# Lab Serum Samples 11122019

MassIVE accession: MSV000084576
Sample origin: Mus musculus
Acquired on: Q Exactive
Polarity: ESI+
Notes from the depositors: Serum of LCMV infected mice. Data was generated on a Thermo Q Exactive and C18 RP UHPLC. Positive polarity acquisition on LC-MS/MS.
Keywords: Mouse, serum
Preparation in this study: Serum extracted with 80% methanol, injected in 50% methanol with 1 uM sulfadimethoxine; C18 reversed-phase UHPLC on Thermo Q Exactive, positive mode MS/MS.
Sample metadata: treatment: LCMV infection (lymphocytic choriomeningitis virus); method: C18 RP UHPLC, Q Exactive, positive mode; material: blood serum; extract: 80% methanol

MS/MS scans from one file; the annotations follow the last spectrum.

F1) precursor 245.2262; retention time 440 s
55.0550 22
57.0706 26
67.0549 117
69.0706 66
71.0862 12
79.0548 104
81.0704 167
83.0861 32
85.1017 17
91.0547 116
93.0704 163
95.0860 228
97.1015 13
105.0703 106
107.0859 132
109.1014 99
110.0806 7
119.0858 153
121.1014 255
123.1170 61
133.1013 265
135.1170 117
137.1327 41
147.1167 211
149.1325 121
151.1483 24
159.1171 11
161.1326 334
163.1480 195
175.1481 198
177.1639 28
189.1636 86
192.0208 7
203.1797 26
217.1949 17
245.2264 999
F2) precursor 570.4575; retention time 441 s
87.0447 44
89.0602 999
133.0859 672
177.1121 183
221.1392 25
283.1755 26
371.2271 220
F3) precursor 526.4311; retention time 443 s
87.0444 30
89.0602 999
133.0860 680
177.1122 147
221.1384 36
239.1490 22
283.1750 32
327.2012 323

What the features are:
F1 (245.2262): Composition C18H29+; not identified further.
Peak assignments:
  55.0550 = C4H7+ (C14H22 lost)
  57.0706 = C4H9+ (C14H20 lost)
  67.0549 = C5H7+ (C13H22 lost)
  69.0706 = C5H9+ (C13H20 lost)
  79.0548 = C6H7+ (C12H22 lost)
  81.0704 = C6H9+ (C12H20 lost)
  83.0861 = C6H11+ (C12H18 lost)
  85.1017 = C6H13+ (C12H16 lost)
  91.0547 = C7H7+ (C11H22 lost)
  93.0704 = C7H9+ (C11H20 lost)
  95.0860 = C7H11+ (C11H18 lost)
  105.0703 = C8H9+ (C10H20 lost)
  107.0859 = C8H11+ (C10H18 lost)
  109.1014 = C8H13+ (C10H16 lost)
  119.0858 = C9H11+ (C9H18 lost)
  121.1014 = C9H13+ (C9H16 lost)
  123.1170 = C9H15+ (C9H14 lost)
  133.1013 = C10H13+ (C8H16 lost)
  135.1170 = C10H15+ (C8H14 lost)
  137.1327 = C10H17+ (C8H12 lost)
  147.1167 = C11H15+ (C7H14 lost)
  149.1325 = C11H17+ (C7H12 lost)
  151.1483 = C11H19+ (C7H10 lost)
  161.1326 = C12H17+ (C6H12 lost)
  163.1480 = C12H19+ (C6H10 lost)
  175.1481 = C13H19+ (C5H10 lost)
  177.1639 = C13H21+ (C5H8 lost)
  189.1636 = C14H21+ (C4H8 lost)
  203.1797 = C15H23+ (C3H6 lost)
  217.1949 = C16H25+ (C2H4 lost)
  245.2264 = C18H29+ (precursor)
F2 (570.4575): C29H64NO9+; most likely C29H60O9 as [M+NH4]+. No structure assigned. Class: Organooxygen compounds.
Possible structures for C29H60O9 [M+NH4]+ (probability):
  CCCCCCCCCCCC(C)OCCOCCOCCOCCOCCOCCOCCOCCO (26%)
  CCCCCCCCCCCCCOCCOCCOCCOCCOCCOCCOCCOCCO (14%)
  CCCCCCCCCCC(CC)OCCOCCOCCOCCOCCOCCOCCOCCO (in silico) (4%)
  CCCCCCC(CCCCCC)OCCOCCOCCOCCOCCOCCOCCOCCO (in silico) (3%)
  not listed (53%)
Peak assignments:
  87.0447 = C4H7O2+
  89.0602 = C4H9O2+
  133.0859 = C6H13O3+
  177.1121 = C8H17O4+
  371.2271 = C16H35O9+ (C13H29N lost)
F3 (526.4311): C27H60NO8+; most likely C27H56O8 as [M+NH4]+. No structure assigned. Class: Organooxygen compounds.
Possible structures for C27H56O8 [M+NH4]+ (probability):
  CCCCCCCCCCCCCOCCOCCOCCOCCOCCOCCOCCO (19%)
  CCCCCCCCCCCC(C)OCCOCCOCCOCCOCCOCCOCCO (in silico) (10%)
  not listed (71%)
Peak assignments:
  327.2012 = C14H31O8+ (C13H29N lost)
